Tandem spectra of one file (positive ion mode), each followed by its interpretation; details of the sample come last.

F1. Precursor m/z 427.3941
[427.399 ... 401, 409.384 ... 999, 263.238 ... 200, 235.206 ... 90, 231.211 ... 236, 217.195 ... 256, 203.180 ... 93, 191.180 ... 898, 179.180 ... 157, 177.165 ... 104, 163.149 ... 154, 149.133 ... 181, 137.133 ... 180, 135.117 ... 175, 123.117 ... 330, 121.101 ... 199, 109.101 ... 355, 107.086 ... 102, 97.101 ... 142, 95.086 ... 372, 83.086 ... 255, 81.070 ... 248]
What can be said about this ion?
Ion C30H51O+, likely [M+H]+ of C30H50O; structure open. RT = 12.7 min.
Fragment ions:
  81.070 = C6H9+
  83.086 = C6H11+
  95.086 = C7H11+
  97.101 = C7H13+
  107.086 = C8H11+
  109.101 = C8H13+
  121.101 = C9H13+
  123.117 = C9H15+
  135.117 = C10H15+
  137.133 = C10H17+
  149.133 = C11H17+
  163.149 = C12H19+
  177.165 = C13H21+
  179.180 = C13H23+
  191.180 = C14H23+
  203.180 = C15H23+
  217.195 = C16H25+
  231.211 = C17H27+ (C13H24O lost)
  235.206 = C16H27O+ (C14H24 lost)
  263.238 = C18H31O+ (C12H20 lost)
  409.384 = C30H49+ (H2O lost)
  427.399 = precursor

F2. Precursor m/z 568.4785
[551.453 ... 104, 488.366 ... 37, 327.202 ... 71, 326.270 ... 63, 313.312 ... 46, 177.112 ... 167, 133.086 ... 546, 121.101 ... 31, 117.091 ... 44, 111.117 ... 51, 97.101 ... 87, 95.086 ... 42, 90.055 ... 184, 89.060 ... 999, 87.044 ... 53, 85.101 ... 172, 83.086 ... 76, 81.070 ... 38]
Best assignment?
Ion formula C30H66NO8+; adduct and structure open. Likely class: Organooxygen compounds. RT = 11.9 min.
Fragment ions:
  83.086 = C6H11+
  85.101 = C6H13+
  87.044 = C4H7O2+
  95.086 = C7H11+
  97.101 = C7H13+
  111.117 = C8H15+
  117.091 = C6H13O2+
  327.202 = C14H31O8+
  551.453 = C30H63O8+ (NH3 lost)

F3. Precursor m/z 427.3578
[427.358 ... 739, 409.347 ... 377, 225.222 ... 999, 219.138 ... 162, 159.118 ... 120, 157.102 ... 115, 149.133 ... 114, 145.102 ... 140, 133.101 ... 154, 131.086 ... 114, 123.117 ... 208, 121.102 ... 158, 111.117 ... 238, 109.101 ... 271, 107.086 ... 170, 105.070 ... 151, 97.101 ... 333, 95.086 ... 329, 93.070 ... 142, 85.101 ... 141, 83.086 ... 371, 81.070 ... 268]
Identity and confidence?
Ion formula C29H47O2+; adduct and structure open. RT = 11.9 min.
Fragment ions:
  81.070 = C6H9+
  83.086 = C6H11+
  85.101 = C6H13+
  93.070 = C7H9+
  95.086 = C7H11+
  97.101 = C7H13+
  105.070 = C8H9+
  107.086 = C8H11+
  109.101 = C8H13+
  111.117 = C8H15+
  121.102 = C9H13+
  123.117 = C9H15+
  131.086 = C10H11+
  133.101 = C10H13+
  145.102 = C11H13+
  149.133 = C11H17+
  157.102 = C12H13+
  159.118 = C12H15+
  219.138 = C14H19O2+
  225.222 = C15H29O+
  409.347 = C29H45O+ (H2O lost)
  427.358 = precursor

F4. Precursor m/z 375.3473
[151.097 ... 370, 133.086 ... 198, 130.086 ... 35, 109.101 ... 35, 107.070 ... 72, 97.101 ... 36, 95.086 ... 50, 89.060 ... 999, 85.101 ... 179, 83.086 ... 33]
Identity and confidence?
Ion C22H47O4+, likely [M+H]+ of C22H46O4; structure open. RT = 11.9 min.
Ranked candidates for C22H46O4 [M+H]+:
  2-[2-(2-hexadecoxyethoxy)ethoxy]ethanol, CCCCCCCCCCCCCCCCOCCOCCOCCO 46%
  not listed 54%
Fragment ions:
  85.101 = C6H13+
  95.086 = C7H11+
  107.070 = C4H11O3+
  151.097 = C6H15O4+

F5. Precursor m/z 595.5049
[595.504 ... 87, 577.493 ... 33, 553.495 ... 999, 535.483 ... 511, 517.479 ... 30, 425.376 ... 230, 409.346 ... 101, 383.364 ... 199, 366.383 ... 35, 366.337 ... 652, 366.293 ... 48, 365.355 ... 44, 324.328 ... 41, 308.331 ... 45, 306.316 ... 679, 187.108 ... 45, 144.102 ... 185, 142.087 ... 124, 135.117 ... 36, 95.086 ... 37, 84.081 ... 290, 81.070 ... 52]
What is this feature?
Best ion formula, uncertain: C35H67N2O5+. RT = 12.9 min.
Fragment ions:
  81.070 = C6H9+
  84.081 = C5H10N+
  142.087 = C7H12NO2+
  144.102 = C7H14NO2+
  187.108 = C8H15N2O3+
  306.316 = C21H40N+
  308.331 = C21H42N+
  366.337 = C23H44NO2+
  383.364 = C23H47N2O2+
  425.376 = C25H49N2O3+ (C10H18O2 lost)
  535.483 = C33H63N2O3+ (C2H4O2 lost)
  553.495 = C33H65N2O4+ (C2H2O lost)
  595.504 = precursor

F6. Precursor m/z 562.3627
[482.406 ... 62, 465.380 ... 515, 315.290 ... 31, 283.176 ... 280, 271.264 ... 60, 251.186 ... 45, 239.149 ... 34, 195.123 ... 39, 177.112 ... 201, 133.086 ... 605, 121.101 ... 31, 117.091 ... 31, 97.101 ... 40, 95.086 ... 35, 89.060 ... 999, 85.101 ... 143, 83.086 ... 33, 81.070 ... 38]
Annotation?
Ion C25H56NO10S+, likely [M+NH4]+ of C25H52O10S; structure open. Likely class: Organic sulfuric acids and derivatives. RT = 12.0 min.
Ranked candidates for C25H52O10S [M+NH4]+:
  CCCCCCCCCCCCCOCCOCCOCCOCCOCCOCCOS(=O)(=O)O 47%
  not listed 53%
Fragment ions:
  85.101 = C6H13+
  89.060 = C4H9O2+
  133.086 = C6H13O3+
  177.112 = C8H17O4+
  251.186 = C12H27O5+
  271.264 = C17H35O2+
  283.176 = C12H27O7+
  465.380 = C25H53O7+ (H3NO3S lost)

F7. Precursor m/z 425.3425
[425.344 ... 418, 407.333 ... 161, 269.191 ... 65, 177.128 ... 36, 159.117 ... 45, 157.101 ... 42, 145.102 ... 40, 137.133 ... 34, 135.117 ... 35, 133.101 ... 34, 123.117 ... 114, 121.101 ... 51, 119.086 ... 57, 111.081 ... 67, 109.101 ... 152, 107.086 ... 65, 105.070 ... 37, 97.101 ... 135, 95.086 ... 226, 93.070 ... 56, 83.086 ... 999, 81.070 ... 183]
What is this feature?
Ion formula C29H45O2+; adduct and structure open. Likely class: Steroids and steroid derivatives. RT = 11.7 min.
Fragment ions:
  81.070 = C6H9+
  83.086 = C6H11+
  93.070 = C7H9+
  95.086 = C7H11+
  97.101 = C7H13+
  107.086 = C8H11+
  109.101 = C8H13+
  111.081 = C7H11O+
  119.086 = C9H11+
  121.101 = C9H13+
  123.117 = C9H15+
  145.102 = C11H13+
  157.101 = C12H13+
  159.117 = C12H15+
  269.191 = C19H25O+ (C10H20O lost)
  407.333 = C29H43O+ (H2O lost)
  425.344 = precursor

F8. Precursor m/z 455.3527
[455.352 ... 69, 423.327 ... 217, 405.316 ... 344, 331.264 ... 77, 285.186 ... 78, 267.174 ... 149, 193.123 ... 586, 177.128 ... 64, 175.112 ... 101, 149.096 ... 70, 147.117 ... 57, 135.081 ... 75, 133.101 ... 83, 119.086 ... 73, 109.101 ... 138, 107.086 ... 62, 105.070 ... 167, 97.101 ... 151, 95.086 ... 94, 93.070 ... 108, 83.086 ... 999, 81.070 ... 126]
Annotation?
Ion formula C30H47O3+; adduct and structure open. Likely class: Steroids and steroid derivatives. RT = 12.4 min.
Fragment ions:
  81.070 = C6H9+
  83.086 = C6H11+
  93.070 = C7H9+
  95.086 = C7H11+
  97.101 = C7H13+
  105.070 = C8H9+
  107.086 = C8H11+
  109.101 = C8H13+
  119.086 = C9H11+
  133.101 = C10H13+
  135.081 = C9H11O+
  147.117 = C11H15+
  149.096 = C10H13O+
  175.112 = C12H15O+
  177.128 = C12H17O+
  193.123 = C12H17O2+
  267.174 = C19H23O+ (C11H24O2 lost)
  285.186 = C19H25O2+ (C11H22O lost)
  331.264 = C22H35O2+ (C8H12O lost)
  405.316 = C29H41O+ (CH6O2 lost)
  423.327 = C29H43O2+ (CH4O lost)
  455.352 = precursor

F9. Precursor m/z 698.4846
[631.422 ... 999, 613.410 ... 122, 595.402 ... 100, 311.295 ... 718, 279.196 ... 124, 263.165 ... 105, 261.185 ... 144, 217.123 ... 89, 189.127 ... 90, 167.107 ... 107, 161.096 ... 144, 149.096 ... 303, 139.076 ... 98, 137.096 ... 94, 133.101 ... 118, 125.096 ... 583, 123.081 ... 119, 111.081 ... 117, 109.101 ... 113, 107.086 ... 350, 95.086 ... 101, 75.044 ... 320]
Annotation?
Ion C38H68NO10+, likely [M+NH4]+ of C38H64O10; structure open. RT = 11.9 min.
Fragment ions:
  75.044 = C3H7O2+
  95.086 = C7H11+
  107.086 = C8H11+
  109.101 = C8H13+
  111.081 = C7H11O+
  123.081 = C8H11O+
  125.096 = C8H13O+
  133.101 = C10H13+
  137.096 = C9H13O+
  139.076 = C8H11O2+
  149.096 = C10H13O+
  161.096 = C11H13O+
  167.107 = C10H15O2+
  189.127 = C13H17O+
  217.123 = C14H17O2+
  261.185 = C17H25O2+
  263.165 = C16H23O3+
  279.196 = C17H27O3+
  311.295 = C20H39O2+
  595.402 = C37H55O6+ (CH13NO4 lost)
  613.410 = C37H57O7+ (CH11NO3 lost)
  631.422 = C37H59O8+ (CH9NO2 lost)

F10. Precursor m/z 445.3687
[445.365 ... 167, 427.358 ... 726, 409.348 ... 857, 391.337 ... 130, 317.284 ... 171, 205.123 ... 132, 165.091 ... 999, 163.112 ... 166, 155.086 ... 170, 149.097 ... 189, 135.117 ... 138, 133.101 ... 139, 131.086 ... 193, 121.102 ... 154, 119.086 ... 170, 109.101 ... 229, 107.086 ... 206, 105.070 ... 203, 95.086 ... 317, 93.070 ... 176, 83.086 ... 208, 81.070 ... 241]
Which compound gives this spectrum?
Ion formula C29H49O3+; adduct and structure open. RT = 11.8 min.
Fragment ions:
  81.070 = C6H9+
  83.086 = C6H11+
  93.070 = C7H9+
  95.086 = C7H11+
  105.070 = C8H9+
  107.086 = C8H11+
  109.101 = C8H13+
  119.086 = C9H11+
  121.102 = C9H13+
  131.086 = C10H11+
  133.101 = C10H13+
  135.117 = C10H15+
  149.097 = C10H13O+
  155.086 = C12H11+
  163.112 = C11H15O+
  165.091 = C10H13O2+
  205.123 = C13H17O2+
  317.284 = C22H37O+ (C7H12O2 lost)
  391.337 = C29H43+ (3 H2O lost)
  409.348 = C29H45O+ (2 H2O lost)
  427.358 = C29H47O2+ (H2O lost)
  445.365 = precursor

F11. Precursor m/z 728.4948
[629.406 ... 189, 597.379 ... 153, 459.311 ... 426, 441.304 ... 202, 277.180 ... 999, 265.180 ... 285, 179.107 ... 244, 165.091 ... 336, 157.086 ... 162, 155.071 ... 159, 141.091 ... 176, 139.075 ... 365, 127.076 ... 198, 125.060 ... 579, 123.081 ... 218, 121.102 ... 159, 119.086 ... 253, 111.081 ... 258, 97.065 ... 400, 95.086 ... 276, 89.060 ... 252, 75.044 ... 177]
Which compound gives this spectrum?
Ion C39H70NO11+, likely [M+NH4]+ of C39H66O11; structure open. RT = 12.6 min.
Fragment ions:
  75.044 = C3H7O2+
  95.086 = C7H11+
  97.065 = C6H9O+
  111.081 = C7H11O+
  119.086 = C9H11+
  121.102 = C9H13+
  123.081 = C8H11O+
  125.060 = C7H9O2+
  127.076 = C7H11O2+
  139.075 = C8H11O2+
  141.091 = C8H13O2+
  155.071 = C8H11O3+
  157.086 = C8H13O3+
  165.091 = C10H13O2+
  179.107 = C11H15O2+
  265.180 = C16H25O3+
  277.180 = C17H25O3+
  597.379 = C36H53O7+ (C3H17NO4 lost)
  629.406 = C37H57O8+ (C2H13NO3 lost)

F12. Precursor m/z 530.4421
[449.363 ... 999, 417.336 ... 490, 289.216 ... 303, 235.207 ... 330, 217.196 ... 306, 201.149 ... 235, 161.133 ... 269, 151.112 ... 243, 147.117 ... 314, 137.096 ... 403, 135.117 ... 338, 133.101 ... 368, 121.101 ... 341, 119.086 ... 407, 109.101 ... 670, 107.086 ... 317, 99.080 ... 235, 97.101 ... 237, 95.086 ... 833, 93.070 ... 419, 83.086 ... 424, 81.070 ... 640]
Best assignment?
Ion C30H60NO6+, likely [M+NH4]+ of C30H56O6; structure open. RT = 12.0 min.
Fragment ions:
  81.070 = C6H9+
  83.086 = C6H11+
  93.070 = C7H9+
  95.086 = C7H11+
  97.101 = C7H13+
  99.080 = C6H11O+
  107.086 = C8H11+
  109.101 = C8H13+
  119.086 = C9H11+
  121.101 = C9H13+
  133.101 = C10H13+
  135.117 = C10H15+
  137.096 = C9H13O+
  147.117 = C11H15+
  151.112 = C10H15O+
  161.133 = C12H17+
  201.149 = C11H21O3+
  217.196 = C16H25+
  235.207 = C16H27O+
  289.216 = C19H29O2+
  417.336 = C27H45O3+ (C3H15NO3 lost)
  449.363 = C28H49O4+ (C2H11NO2 lost)

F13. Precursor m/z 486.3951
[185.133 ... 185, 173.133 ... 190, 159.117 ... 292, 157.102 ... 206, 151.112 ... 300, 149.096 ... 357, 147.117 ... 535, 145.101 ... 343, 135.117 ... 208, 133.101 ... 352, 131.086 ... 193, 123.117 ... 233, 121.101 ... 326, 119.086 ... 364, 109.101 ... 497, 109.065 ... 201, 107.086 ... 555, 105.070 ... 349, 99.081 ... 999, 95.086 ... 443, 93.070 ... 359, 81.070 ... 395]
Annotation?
Ion formula C31H52NO3+; adduct and structure open. Likely class: Prenol lipids. RT = 12.0 min.
Fragment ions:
  81.070 = C6H9+
  93.070 = C7H9+
  95.086 = C7H11+
  99.081 = C6H11O+
  105.070 = C8H9+
  107.086 = C8H11+
  109.065 = C7H9O+
  109.101 = C8H13+
  119.086 = C9H11+
  121.101 = C9H13+
  123.117 = C9H15+
  131.086 = C10H11+
  133.101 = C10H13+
  135.117 = C10H15+
  145.101 = C11H13+
  147.117 = C11H15+
  149.096 = C10H13O+
  151.112 = C10H15O+
  157.102 = C12H13+
  159.117 = C12H15+
  173.133 = C13H17+
  185.133 = C14H17+

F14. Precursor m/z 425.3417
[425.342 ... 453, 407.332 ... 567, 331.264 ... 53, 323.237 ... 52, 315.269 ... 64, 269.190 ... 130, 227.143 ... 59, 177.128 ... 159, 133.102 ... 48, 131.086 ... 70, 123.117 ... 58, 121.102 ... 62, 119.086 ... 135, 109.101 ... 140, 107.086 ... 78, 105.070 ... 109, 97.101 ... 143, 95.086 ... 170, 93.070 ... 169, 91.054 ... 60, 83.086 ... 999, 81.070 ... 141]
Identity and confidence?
Ion formula C29H45O2+; adduct and structure open. Likely class: Steroids and steroid derivatives. RT = 13.1 min.
Fragment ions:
  81.070 = C6H9+
  83.086 = C6H11+
  91.054 = C7H7+
  93.070 = C7H9+
  95.086 = C7H11+
  97.101 = C7H13+
  105.070 = C8H9+
  107.086 = C8H11+
  109.101 = C8H13+
  119.086 = C9H11+
  121.102 = C9H13+
  123.117 = C9H15+
  131.086 = C10H11+
  133.102 = C10H13+
  177.128 = C12H17O+
  227.143 = C16H19O+ (C13H26O lost)
  269.190 = C19H25O+ (C10H20O lost)
  315.269 = C22H35O+ (C7H10O lost)
  323.237 = C23H31O+ (C6H14O lost)
  331.264 = C22H35O2+ (C7H10 lost)
  407.332 = C29H43O+ (H2O lost)
  425.342 = precursor

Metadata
Source given for the study: environmental samples
MS platform: Q Exactive
Preparation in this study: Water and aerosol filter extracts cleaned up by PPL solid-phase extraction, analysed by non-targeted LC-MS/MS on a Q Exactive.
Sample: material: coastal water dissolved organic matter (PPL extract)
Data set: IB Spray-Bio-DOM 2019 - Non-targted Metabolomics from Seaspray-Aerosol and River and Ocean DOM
